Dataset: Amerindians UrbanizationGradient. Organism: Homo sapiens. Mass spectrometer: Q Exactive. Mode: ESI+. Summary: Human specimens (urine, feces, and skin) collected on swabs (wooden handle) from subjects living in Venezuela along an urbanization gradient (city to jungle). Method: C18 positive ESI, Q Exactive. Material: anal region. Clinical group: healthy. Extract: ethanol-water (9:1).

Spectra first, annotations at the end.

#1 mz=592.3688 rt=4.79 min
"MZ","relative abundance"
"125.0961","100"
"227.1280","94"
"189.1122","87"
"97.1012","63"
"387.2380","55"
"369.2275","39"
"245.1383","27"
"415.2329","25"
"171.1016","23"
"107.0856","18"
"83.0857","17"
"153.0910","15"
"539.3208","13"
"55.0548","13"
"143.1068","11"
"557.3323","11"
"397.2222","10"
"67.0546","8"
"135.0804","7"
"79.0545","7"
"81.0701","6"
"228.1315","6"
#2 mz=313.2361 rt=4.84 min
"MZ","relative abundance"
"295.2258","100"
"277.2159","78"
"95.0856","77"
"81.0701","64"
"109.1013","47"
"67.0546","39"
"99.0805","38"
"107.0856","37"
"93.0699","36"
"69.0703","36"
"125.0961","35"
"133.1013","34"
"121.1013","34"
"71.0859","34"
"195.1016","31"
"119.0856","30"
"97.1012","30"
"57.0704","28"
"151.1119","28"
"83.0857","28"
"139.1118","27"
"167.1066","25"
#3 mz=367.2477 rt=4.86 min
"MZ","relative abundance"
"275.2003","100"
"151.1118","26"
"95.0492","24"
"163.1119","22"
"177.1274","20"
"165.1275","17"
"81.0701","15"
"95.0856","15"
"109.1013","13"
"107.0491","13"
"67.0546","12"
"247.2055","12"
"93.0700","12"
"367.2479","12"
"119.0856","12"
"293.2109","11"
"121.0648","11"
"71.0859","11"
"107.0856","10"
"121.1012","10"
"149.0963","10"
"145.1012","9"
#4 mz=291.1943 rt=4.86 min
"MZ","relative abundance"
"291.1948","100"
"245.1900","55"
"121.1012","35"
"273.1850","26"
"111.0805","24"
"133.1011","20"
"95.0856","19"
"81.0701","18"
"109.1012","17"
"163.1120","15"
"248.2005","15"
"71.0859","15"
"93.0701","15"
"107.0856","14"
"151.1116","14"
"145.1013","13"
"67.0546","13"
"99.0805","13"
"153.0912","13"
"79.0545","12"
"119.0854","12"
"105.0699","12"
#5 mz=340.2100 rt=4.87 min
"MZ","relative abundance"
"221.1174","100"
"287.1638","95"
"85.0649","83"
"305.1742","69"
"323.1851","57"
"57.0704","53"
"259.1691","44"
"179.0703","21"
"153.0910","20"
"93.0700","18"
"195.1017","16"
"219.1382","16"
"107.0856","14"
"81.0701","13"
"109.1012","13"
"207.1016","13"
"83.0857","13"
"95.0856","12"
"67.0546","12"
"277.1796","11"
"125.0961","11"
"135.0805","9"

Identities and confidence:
1 (592.3688): Ion C29H54NO11+, likely [M+NH4]+ of C29H50O11; structure open. Confidence 1.00.
Peaks:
- m/z 557.3323 C29H49O10+ (loss of H2O + NH3)
- m/z 539.3208 C29H47O9+ (loss of 2 H2O + NH3)
- m/z 415.2329 C21H35O8+
- m/z 387.2380 C20H35O7+
- m/z 369.2275 C20H33O6+
- m/z 245.1383 C12H21O5+
- m/z 227.1280 C12H19O4+
- m/z 189.1122 C9H17O4+
- m/z 171.1016 C9H15O3+
- m/z 153.0910 C9H13O2+
- m/z 143.1068 C8H15O2+
- m/z 107.0856 C8H11+
- m/z 97.1012 C7H13+
- m/z 83.0857 C6H11+
- m/z 81.0701 C6H9+
- m/z 79.0545 C6H7+
- m/z 67.0546 C5H7+
- m/z 55.0548 C4H7+
2 (313.2361): Level 3: related to FA 18:3;O, with +H2O (+18.0106 Da). That gives C18H33O4+. Likely change: water added: a hydrated form, or a less dehydrated ion of the same compound. The formula is firmer than the structure.
Peaks:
- m/z 295.2258 C18H31O3+ (loss of H2O)
- m/z 277.2159 C18H29O2+ (loss of 2 H2O)
- m/z 151.1119 C10H15O+
- m/z 139.1118 C9H15O+
- m/z 119.0856 C9H11+
- m/z 109.1013 C8H13+
- m/z 107.0856 C8H11+
- m/z 99.0805 C6H11O+
- m/z 97.1012 C7H13+
- m/z 95.0856 C7H11+
- m/z 93.0699 C7H9+
- m/z 83.0857 C6H11+
- m/z 81.0701 C6H9+
- m/z 71.0859 C5H11+
- m/z 69.0703 C5H9+
- m/z 67.0546 C5H7+
- m/z 57.0704 C4H9+
3 (367.2477): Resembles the [M+H-H2O]+ spectrum of FA 18:2;O3 (m/z 311.2217); the precursor differs by +C3H4O. That gives C21H35O5+. The link is tentative.
Peaks:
- m/z 367.2479 C21H35O5+ precursor
- m/z 293.2109 C18H29O3+ (loss of C3H6O2)
- m/z 275.2003 C18H27O2+ (loss of C3H8O3)
- m/z 177.1274 C12H17O+
- m/z 165.1275 C11H17O+
- m/z 163.1119 C11H15O+
- m/z 151.1118 C10H15O+
- m/z 149.0963 C10H13O+
- m/z 145.1012 C11H13+
- m/z 119.0856 C9H11+
- m/z 109.1013 C8H13+
- m/z 107.0856 C8H11+
- m/z 95.0856 C7H11+
- m/z 95.0492 C6H7O+
- m/z 93.0700 C7H9+
- m/z 81.0701 C6H9+
- m/z 67.0546 C5H7+
4 (291.1943): Composition C18H27O3+; not identified further. Confidence 1.00.
Peaks:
- m/z 291.1948 C18H27O3+ precursor
- m/z 273.1850 C18H25O2+ (loss of H2O)
- m/z 245.1900 C17H25O+ (loss of CH2O2)
- m/z 163.1120 C11H15O+
- m/z 153.0912 C9H13O2+
- m/z 151.1116 C10H15O+
- m/z 145.1013 C11H13+
- m/z 119.0854 C9H11+
- m/z 111.0805 C7H11O+
- m/z 109.1012 C8H13+
- m/z 107.0856 C8H11+
- m/z 105.0699 C8H9+
- m/z 99.0805 C6H11O+
- m/z 95.0856 C7H11+
- m/z 93.0701 C7H9+
- m/z 81.0701 C6H9+
- m/z 79.0545 C6H7+
- m/z 71.0859 C5H11+
- m/z 67.0546 C5H7+
5 (340.2100): Ion C18H30NO5+, likely [M+NH4]+ of C18H26O5; structure open. Confidence 0.98.
Peaks:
- m/z 323.1851 C18H27O5+ (loss of NH3)
- m/z 305.1742 C18H25O4+ (loss of H2O + NH3)
- m/z 287.1638 C18H23O3+ (loss of 2 H2O + NH3)
- m/z 277.1796 C17H25O3+ (loss of CH5NO2)
- m/z 259.1691 C17H23O2+ (loss of CH7NO3)
- m/z 221.1174 C13H17O3+
- m/z 219.1382 C14H19O2+
- m/z 207.1016 C12H15O3+
- m/z 195.1017 C11H15O3+
- m/z 179.0703 C10H11O3+
- m/z 153.0910 C9H13O2+
- m/z 109.1012 C8H13+
- m/z 107.0856 C8H11+
- m/z 95.0856 C7H11+
- m/z 93.0700 C7H9+
- m/z 85.0649 C5H9O+
- m/z 83.0857 C6H11+
- m/z 81.0701 C6H9+
- m/z 67.0546 C5H7+
- m/z 57.0704 C4H9+
